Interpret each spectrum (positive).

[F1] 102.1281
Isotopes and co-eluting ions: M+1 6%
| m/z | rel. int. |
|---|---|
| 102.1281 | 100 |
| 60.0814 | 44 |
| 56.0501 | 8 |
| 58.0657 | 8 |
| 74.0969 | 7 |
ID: Ion formula C6H16N+; adduct and structure open. Likely class: Organonitrogen compounds. (p = 1.00). Eluted at 1.4 min. Collision energy 57.
Fragment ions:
58.0657: C3H8N+ (C3H8 lost)
60.0814: C3H10N+ (C3H6 lost)
74.0969: C4H12N+ (C2H4 lost)
102.1281: precursor

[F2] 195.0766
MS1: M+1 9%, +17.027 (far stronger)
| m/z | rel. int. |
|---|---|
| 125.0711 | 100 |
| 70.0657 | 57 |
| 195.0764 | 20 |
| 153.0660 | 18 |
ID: Ion formula C9H11N2O3+; adduct and structure open. (p = 1.00). Eluted at 1.4 min. Collision energy 57.
Fragment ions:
70.0657: C4H8N+
125.0711: C6H9N2O+ (C3H2O2 lost)
153.0660: C7H9N2O2+ (C2H2O lost)
195.0764: precursor

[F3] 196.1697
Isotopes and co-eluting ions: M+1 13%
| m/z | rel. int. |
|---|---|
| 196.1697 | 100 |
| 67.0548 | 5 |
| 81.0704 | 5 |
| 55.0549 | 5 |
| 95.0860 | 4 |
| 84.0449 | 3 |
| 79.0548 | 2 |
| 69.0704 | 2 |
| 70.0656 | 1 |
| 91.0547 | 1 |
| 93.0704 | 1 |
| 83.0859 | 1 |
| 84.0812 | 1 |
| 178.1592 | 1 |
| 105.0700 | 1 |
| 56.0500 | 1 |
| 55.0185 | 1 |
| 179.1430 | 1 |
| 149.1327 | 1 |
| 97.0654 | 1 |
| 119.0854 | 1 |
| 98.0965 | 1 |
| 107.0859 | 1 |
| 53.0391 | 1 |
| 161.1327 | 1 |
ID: Ion C12H22NO+, likely [M+H]+ of C12H21NO; structure open. (p = 0.74). Eluted at 1.3 min. Collision energy 57.
Fragment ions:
53.0391: C4H5+
55.0185: C3H3O+
55.0549: C4H7+
56.0500: C3H6N+
67.0548: C5H7+
69.0704: C5H9+
70.0656: C4H8N+
79.0548: C6H7+
81.0704: C6H9+
83.0859: C6H11+
84.0449: C4H6NO+
84.0812: C5H10N+
91.0547: C7H7+
93.0704: C7H9+
95.0860: C7H11+
97.0654: C6H9O+ (C6H13N lost)
98.0965: C6H12N+ (C6H10O lost)
105.0700: C8H9+ (C4H13NO lost)
107.0859: C8H11+ (C4H11NO lost)
119.0854: C9H11+ (C3H11NO lost)
149.1327: C11H17+ (CH5NO lost)
161.1327: C12H17+ (H2O + NH3 lost)
178.1592: C12H20N+ (H2O lost)
179.1430: C12H19O+ (NH3 lost)
196.1697: precursor
Possible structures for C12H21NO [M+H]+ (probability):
5-[(E)-oct-1-enyl]pyrrolidin-2-one, CCCCCCC=CC1CCC(=O)N1 (0.16)
something else (0.84)

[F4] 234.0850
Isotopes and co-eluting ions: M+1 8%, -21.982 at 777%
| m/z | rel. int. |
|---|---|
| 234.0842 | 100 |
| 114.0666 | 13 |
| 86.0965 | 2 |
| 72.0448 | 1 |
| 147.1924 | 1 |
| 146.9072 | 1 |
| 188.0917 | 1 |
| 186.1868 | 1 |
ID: Ion C9H13N3NaO3+, likely [M+Na]+ of C9H13N3O3; structure open. Likely class: Carboxylic acids and derivatives. This ion alone may not settle the call. (p = 0.91). Eluted at 1.4 min. Collision energy 57.
Fragment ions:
72.0448: C3H6NO+
86.0965: C5H12N+
114.0666: C4H8N3O+
234.0842: precursor

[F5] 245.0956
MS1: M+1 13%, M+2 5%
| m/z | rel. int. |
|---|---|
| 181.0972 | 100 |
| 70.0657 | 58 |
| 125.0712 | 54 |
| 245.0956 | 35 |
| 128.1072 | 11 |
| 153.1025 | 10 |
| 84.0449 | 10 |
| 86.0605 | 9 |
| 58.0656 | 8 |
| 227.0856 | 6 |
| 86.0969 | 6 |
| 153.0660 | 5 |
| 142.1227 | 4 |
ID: Ion C10H17N2O3S+, likely [M+H]+ of C10H16N2O3S; structure open. (p = 0.96). Eluted at 1.4 min. Collision energy 57.
Fragment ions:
58.0656: C3H8N+
70.0657: C4H8N+
84.0449: C4H6NO+
86.0605: C4H8NO+
86.0969: C5H12N+
125.0712: C6H9N2O+
128.1072: C7H14NO+
142.1227: C8H16NO+
153.0660: C7H9N2O2+ (C3H8OS lost)
153.1025: C8H13N2O+ (C2H4O2S lost)
181.0972: C9H13N2O2+ (CH4OS lost)
227.0856: C10H15N2O2S+ (H2O lost)
245.0956: precursor
Possible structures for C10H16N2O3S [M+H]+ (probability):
Cyclo(L-Pro-OMet), C[S+]([O-])CCC1NC(=O)C2CCCN2C1=O (0.49)
something else (0.51)

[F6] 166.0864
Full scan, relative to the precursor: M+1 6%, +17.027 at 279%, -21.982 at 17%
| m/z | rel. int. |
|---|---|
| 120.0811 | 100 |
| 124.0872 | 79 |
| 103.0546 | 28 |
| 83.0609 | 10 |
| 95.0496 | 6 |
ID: [M+H]+ of C9H11NO2: Phenylalanine, NC(Cc1ccccc1)C(=O)O. Likely class: Carboxylic acids and derivatives. (p = 0.93). Eluted at 1.4 min. Collision energy 57.
Fragment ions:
95.0496: C6H7O+ (C3H5NO lost)
103.0546: C8H7+ (CH5NO2 lost)
120.0811: C8H10N+ phenylalanine immonium
Possible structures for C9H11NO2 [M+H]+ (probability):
Phenylalanine, NC(Cc1ccccc1)C(=O)O (0.93)
something else (0.07)

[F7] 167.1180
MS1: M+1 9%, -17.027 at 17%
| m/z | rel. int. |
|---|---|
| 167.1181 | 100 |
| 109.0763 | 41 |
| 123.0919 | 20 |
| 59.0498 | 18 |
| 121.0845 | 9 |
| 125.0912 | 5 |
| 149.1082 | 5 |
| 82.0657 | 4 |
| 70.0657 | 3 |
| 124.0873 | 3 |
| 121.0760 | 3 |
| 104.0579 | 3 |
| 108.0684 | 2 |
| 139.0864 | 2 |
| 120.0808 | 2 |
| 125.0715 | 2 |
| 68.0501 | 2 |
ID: Ion formula C9H15N2O+; adduct and structure open. (p = 0.97). Eluted at 1.4 min. Collision energy 57.
Fragment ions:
59.0498: C3H7O+
68.0501: C4H6N+ (C5H9NO lost)
70.0657: C4H8N+ (C5H7NO lost)
82.0657: C5H8N+ (C4H7NO lost)
109.0763: C6H9N2+ (C3H6O lost)
120.0808: C8H10N+ (CH5NO lost)
121.0760: C7H9N2+ (C2H6O lost)
123.0919: C7H11N2+ (C2H4O lost)
125.0715: C6H9N2O+ (C3H6 lost)
139.0864: C7H11N2O+ (C2H4 lost)
149.1082: C9H13N2+ (H2O lost)
167.1181: precursor

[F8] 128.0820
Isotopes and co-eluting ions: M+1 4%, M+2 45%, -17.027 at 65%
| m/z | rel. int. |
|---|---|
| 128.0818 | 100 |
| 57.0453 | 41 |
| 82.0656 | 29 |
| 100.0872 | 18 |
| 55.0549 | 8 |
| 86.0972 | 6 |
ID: Ion formula C5H10N3O+; adduct and structure open. (p = 1.00). Eluted at 1.4 min. Collision energy 57.
Fragment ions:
55.0549: C4H7+ (CH3N3O lost)
57.0453: C2H5N2+ (C3H5NO lost)
100.0872: C4H10N3+ (CO lost)
128.0818: precursor
Possible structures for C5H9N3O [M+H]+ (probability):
2-imino-1,5-dimethylimidazolidin-4-one, CC1C(=O)NC(=N)N1C (0.08)
2-imino-1,3-dimethylimidazolidin-4-one, CN1CC(=O)N(C)C1=N (0.06)
5-methyl-2-methyliminoimidazolidin-4-one, CN=C1NC(=O)C(C)N1 (0.05)
something else (0.81)

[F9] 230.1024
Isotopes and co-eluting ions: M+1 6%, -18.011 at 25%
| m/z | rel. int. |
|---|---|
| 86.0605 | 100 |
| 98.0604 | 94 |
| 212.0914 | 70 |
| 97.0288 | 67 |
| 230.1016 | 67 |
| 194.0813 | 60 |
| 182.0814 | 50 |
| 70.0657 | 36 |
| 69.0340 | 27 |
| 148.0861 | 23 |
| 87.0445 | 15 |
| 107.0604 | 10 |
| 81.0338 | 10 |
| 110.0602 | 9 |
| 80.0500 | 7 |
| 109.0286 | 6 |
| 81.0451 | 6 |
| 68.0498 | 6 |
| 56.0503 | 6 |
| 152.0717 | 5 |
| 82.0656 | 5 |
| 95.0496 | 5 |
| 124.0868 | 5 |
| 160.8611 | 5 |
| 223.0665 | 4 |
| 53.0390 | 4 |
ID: Ion formula C10H16NO5+; adduct and structure open. (p = 1.00). Eluted at 1.3 min. Collision energy 57.
Fragment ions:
53.0390: C4H5+
56.0503: C3H6N+
68.0498: C4H6N+
69.0340: C4H5O+
70.0657: C4H8N+
80.0500: C5H6N+
81.0338: C5H5O+
82.0656: C5H8N+
86.0605: C4H8NO+
87.0445: C4H7O2+
95.0496: C6H7O+
97.0288: C5H5O2+
98.0604: C5H8NO+
109.0286: C6H5O2+
110.0602: C6H8NO+
152.0717: C8H10NO2+ (C2H6O3 lost)
182.0814: C9H12NO3+ (CH4O2 lost)
194.0813: C10H12NO3+ (2 H2O lost)
212.0914: C10H14NO4+ (H2O lost)
230.1016: precursor
Possible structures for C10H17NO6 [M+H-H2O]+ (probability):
1-[(2,3,4,5-tetrahydroxyoxan-2-yl)methyl]pyrrolidin-2-one, O=C1CCCN1CC1(O)OCC(O)C(O)C1O (0.21)
O=C1CCCN1CC1(O)OC(CO)C(O)C1O (in silico) (0.08)
something else (0.71)

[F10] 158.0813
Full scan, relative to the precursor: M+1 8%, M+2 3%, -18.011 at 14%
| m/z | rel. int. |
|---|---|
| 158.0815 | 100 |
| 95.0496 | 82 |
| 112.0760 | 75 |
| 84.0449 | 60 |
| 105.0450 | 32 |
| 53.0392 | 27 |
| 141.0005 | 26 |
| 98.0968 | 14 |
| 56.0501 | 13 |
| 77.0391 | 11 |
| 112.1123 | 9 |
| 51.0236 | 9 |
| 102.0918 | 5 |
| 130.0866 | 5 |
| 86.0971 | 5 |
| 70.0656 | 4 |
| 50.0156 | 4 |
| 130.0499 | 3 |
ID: Ion formula C7H12NO3+; adduct and structure open. (p = 1.00). Eluted at 1.3 min. Collision energy 57.
Fragment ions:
51.0236: C4H3+
53.0392: C4H5+
56.0501: C3H6N+
70.0656: C4H8N+ (C3H4O3 lost)
77.0391: C6H5+ (CH7NO3 lost)
84.0449: C4H6NO+ (C3H6O2 lost)
86.0971: C5H12N+ (C2O3 lost)
95.0496: C6H7O+ (CH5NO2 lost)
102.0918: C5H12NO+ (C2O2 lost)
112.0760: C6H10NO+ (CH2O2 lost)
130.0499: C5H8NO3+ (C2H4 lost)
130.0866: C6H12NO2+ (CO lost)
158.0815: precursor

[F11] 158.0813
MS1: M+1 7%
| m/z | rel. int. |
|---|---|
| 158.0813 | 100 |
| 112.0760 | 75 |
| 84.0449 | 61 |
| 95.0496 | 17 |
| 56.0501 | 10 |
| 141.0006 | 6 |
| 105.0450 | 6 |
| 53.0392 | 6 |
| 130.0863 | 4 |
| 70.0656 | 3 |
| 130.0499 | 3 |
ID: Ion formula C7H12NO3+; adduct and structure open. (p = 1.00). Eluted at 1.4 min. Collision energy 57.
Fragment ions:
53.0392: C4H5+
56.0501: C3H6N+
70.0656: C4H8N+ (C3H4O3 lost)
84.0449: C4H6NO+ (C3H6O2 lost)
95.0496: C6H7O+ (CH5NO2 lost)
112.0760: C6H10NO+ (CH2O2 lost)
130.0499: C5H8NO3+ (C2H4 lost)
130.0863: C6H12NO2+ (CO lost)
158.0813: precursor

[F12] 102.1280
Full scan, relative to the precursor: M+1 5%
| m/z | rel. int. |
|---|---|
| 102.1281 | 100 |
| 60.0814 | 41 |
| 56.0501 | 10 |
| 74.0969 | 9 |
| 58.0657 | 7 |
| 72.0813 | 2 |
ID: Ion formula C6H16N+; adduct and structure open. Likely class: Organonitrogen compounds. (p = 1.00). Eluted at 1.3 min. Collision energy 57.
Fragment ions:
58.0657: C3H8N+ (C3H8 lost)
60.0814: C3H10N+ (C3H6 lost)
72.0813: C4H10N+ (C2H6 lost)
74.0969: C4H12N+ (C2H4 lost)
102.1281: precursor

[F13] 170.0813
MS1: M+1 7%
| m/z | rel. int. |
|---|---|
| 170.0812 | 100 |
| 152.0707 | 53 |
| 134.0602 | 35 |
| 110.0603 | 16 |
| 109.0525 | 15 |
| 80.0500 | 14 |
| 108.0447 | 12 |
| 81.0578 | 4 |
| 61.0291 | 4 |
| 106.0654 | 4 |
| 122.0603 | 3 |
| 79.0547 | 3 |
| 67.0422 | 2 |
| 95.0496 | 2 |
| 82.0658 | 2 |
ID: Ion C8H12NO3+, likely [M+H]+ of C8H11NO3; structure open. Likely class: Pyridines and derivatives. (p = 0.96). Eluted at 1.3 min. Collision energy 57.
Fragment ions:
61.0291: C2H5O2+
79.0547: C6H7+ (C2H5NO3 lost)
80.0500: C5H6N+ (C3H6O3 lost)
82.0658: C5H8N+ (C3H4O3 lost)
95.0496: C6H7O+ (C2H5NO2 lost)
106.0654: C7H8N+ (CH2O2 + H2O lost)
108.0447: C6H6NO+ (C2H6O2 lost)
109.0525: C6H7NO+•
110.0603: C6H8NO+ (C2H4O2 lost)
122.0603: C7H8NO+ (CH4O2 lost)
134.0602: C8H8NO+ (2 H2O lost)
152.0707: C8H10NO2+ (H2O lost)
170.0812: precursor
Possible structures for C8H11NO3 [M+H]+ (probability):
pyridoxine, Cc1ncc(CO)c(CO)c1O (0.37)
something else (0.63)

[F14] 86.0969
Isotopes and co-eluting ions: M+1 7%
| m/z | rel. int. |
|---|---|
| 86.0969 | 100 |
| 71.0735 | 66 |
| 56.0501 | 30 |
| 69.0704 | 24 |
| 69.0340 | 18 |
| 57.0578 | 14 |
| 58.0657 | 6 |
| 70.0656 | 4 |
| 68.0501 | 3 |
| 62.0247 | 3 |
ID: Ion formula C5H12N+; adduct and structure open. (p = 1.00). Eluted at 1.4 min. Collision energy 57.
Fragment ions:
56.0501: C3H6N+ (C2H6 lost)
58.0657: C3H8N+ (C2H4 lost)
69.0704: C5H9+ (NH3 lost)
70.0656: C4H8N+ (CH4 lost)
86.0969: precursor

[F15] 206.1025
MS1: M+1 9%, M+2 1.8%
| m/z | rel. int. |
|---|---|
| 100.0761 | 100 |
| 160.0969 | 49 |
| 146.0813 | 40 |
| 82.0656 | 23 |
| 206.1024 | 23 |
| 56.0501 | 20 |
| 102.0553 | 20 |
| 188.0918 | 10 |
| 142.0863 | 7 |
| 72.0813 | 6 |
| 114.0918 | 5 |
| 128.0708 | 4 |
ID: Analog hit: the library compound | CC(=O)OC(C)C(NC(C)C(O)O)C(=O)O | [M+H]+ | delta -30.0106 | -CH2O. So [M+H]+ of C8H15NO5. The link is tentative. Eluted at 1.3 min. Collision energy 57.
Fragment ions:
56.0501: C3H6N+
82.0656: C5H8N+
100.0761: C5H10NO+
102.0553: C4H8NO2+
128.0708: C6H10NO2+ (C2H6O3 lost)
142.0863: C7H12NO2+ (CH2O2 + H2O lost)
146.0813: C6H12NO3+ (C2H4O2 lost)
160.0969: C7H14NO3+ (CH2O2 lost)
188.0918: C8H14NO4+ (H2O lost)
206.1024: precursor

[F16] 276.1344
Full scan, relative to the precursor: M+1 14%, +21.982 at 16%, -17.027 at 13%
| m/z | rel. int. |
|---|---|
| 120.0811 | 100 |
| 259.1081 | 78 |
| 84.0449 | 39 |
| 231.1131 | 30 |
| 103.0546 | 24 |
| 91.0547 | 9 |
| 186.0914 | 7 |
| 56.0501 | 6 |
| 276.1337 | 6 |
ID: Ion formula C14H18N3O3+; adduct and structure open. Likely class: Carboxylic acids and derivatives. (p = 1.00). Eluted at 1.3 min. Collision energy 57.
Fragment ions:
56.0501: C3H6N+
84.0449: C4H6NO+
91.0547: C7H7+
103.0546: C8H7+
120.0811: C8H10N+
186.0914: C12H12NO+ (C2H6N2O2 lost)
231.1131: C13H15N2O2+ (CH3NO lost)
259.1081: C14H15N2O3+ (NH3 lost)
276.1337: precursor
Possible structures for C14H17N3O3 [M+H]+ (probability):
Cyclo(S-Phe-S-Gln), NC(=O)CCC1NC(=O)C(Cc2ccccc2)NC1=O (0.30)
something else (0.70)

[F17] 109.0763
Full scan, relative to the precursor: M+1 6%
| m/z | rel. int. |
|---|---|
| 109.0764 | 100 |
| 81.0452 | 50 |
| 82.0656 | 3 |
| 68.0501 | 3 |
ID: Ion formula C6H9N2+; adduct and structure open. (p = 1.00). Eluted at 1.4 min. Collision energy 57.
Fragment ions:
68.0501: C4H6N+ (C2H3N lost)
81.0452: C4H5N2+ (C2H4 lost)
82.0656: C5H8N+ (HCN lost)
109.0764: precursor

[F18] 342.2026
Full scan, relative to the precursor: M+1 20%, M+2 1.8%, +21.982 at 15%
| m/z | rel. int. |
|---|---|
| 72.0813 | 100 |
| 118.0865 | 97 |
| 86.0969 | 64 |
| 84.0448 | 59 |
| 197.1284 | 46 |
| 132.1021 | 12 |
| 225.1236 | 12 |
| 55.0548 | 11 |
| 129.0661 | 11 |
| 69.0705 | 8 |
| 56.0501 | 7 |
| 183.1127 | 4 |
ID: Ion formula C16H28N3O5+; adduct and structure open. Likely class: Polypeptides. (p = 1.00). Eluted at 1.3 min. Collision energy 57.
Fragment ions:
55.0548: C4H7+
56.0501: C3H6N+
69.0705: C5H9+
72.0813: C4H10N+
84.0448: C4H6NO+
86.0969: C5H12N+
118.0865: C5H12NO2+
129.0661: C5H9N2O2+
132.1021: C6H14NO2+
183.1127: C9H15N2O2+
197.1284: C10H17N2O2+
225.1236: C11H17N2O3+
Possible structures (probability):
Glu-Ile-Val, CCC(C)C(NC(=O)C(N)CCC(=O)O)C(=O)NC(C(=O)O)C(C)C as [M+H-H2O]+ (0.11)
CCC(C)C(NC(=O)C1CCC(=O)N1)C(=O)NC(C(=O)O)C(C)C as [M+H]+ (in silico) (0.09)
something else (0.80)

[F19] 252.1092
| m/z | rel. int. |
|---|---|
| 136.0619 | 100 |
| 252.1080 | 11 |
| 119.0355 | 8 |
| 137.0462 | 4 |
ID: Deoxyadenosine, C10H13N5O3, [M+H]+, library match (level 2). SMILES Nc1ncnc2c1ncn2C1CC(O)C(CO)O1 The spectrum does not separate it from cordycepin (Nc1ncnc2c1ncn2C1OC(CO)CC1O). (Nucleosides, nucleotides, and analogues / Purine nucleosides). Eluted at 1.3 min. Collision energy 57.
Fragment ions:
119.0355: C5H3N4+
136.0619: C5H6N5+
137.0462: C5H5N4O+
252.1080: precursor

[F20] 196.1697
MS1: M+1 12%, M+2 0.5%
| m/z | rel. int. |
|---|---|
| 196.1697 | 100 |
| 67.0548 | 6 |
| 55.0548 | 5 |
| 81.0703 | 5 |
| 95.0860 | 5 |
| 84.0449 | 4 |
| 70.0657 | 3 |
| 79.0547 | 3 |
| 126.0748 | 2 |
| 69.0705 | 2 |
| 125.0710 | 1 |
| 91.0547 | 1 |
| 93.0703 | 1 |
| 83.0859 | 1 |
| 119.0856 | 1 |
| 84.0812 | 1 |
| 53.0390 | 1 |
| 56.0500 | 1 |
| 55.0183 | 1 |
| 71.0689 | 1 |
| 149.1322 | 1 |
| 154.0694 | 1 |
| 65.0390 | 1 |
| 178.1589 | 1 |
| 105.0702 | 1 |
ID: Ion C12H22NO+, likely [M+H]+ of C12H21NO; structure open. (p = 0.74). Eluted at 1.4 min. Collision energy 57.
Fragment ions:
53.0390: C4H5+
55.0183: C3H3O+
55.0548: C4H7+
56.0500: C3H6N+
65.0390: C5H5+
67.0548: C5H7+
69.0705: C5H9+
70.0657: C4H8N+
79.0547: C6H7+
81.0703: C6H9+
83.0859: C6H11+
84.0449: C4H6NO+
84.0812: C5H10N+
91.0547: C7H7+
93.0703: C7H9+
95.0860: C7H11+
105.0702: C8H9+ (C4H13NO lost)
119.0856: C9H11+ (C3H11NO lost)
149.1322: C11H17+ (CH5NO lost)
178.1589: C12H20N+ (H2O lost)
196.1697: precursor
Possible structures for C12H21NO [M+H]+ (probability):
5-[(E)-oct-1-enyl]pyrrolidin-2-one, CCCCCCC=CC1CCC(=O)N1 (0.16)
something else (0.84)

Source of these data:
MS platform: Thermo Q Exactive HF hybrid Orbitrap
Preparation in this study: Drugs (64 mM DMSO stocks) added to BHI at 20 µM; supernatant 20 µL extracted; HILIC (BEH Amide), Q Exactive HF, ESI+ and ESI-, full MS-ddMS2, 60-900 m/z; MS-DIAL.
Medium: Brain Heart Infusion
Treatment: vehicle (DMSO)
Run type: medium control
Dose: 20 µM
Material: bacterial growth medium
Project: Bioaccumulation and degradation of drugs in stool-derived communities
